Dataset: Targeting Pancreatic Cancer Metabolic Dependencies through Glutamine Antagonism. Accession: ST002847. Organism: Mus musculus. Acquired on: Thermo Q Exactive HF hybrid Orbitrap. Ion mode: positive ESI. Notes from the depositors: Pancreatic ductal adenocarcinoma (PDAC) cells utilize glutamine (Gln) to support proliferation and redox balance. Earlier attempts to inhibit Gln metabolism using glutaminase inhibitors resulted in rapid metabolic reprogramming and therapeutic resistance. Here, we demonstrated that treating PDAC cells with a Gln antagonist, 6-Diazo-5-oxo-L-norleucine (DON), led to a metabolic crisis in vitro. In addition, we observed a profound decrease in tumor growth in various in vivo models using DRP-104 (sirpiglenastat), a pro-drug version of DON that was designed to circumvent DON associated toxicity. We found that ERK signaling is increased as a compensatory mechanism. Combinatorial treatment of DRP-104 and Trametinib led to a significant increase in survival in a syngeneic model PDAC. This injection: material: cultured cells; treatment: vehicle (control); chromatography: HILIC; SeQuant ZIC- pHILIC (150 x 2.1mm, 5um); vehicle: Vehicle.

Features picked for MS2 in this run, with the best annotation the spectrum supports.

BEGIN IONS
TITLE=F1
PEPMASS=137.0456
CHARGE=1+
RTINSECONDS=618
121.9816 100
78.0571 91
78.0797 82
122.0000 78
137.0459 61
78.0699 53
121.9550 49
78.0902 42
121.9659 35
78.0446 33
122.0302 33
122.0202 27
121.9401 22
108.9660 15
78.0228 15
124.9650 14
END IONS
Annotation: Not annotated.

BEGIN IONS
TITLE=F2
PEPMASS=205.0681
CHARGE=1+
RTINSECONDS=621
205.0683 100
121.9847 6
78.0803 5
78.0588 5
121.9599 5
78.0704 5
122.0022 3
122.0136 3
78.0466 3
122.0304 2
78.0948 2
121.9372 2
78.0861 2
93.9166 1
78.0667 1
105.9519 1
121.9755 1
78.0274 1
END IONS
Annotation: Not annotated.

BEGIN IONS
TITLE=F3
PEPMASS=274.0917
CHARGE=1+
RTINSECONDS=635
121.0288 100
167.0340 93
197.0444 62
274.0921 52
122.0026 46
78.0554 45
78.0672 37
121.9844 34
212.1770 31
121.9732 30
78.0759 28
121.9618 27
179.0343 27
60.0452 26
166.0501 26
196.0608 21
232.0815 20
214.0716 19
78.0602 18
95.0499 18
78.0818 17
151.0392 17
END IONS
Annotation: The ion is C11H16NO7+. Likely class: Carboxylic acids and derivatives. Possibly formed in the source.
Peak assignments: 274.0921: C11H16NO7+ (precursor); 214.0716: C9H12NO5+ loss of C2H4O2; 196.0608: C9H10NO4+ loss of C2H6O3; 179.0343: C9H7O4+ loss of C2H9NO3; 167.0340: C8H7O4+; 166.0501: C8H8NO3+; 151.0392: C8H7O3+; 121.0288: C7H5O2+; 95.0499: C6H7O+; 78.0554: C2H8NO2+; 60.0452: C2H6NO+
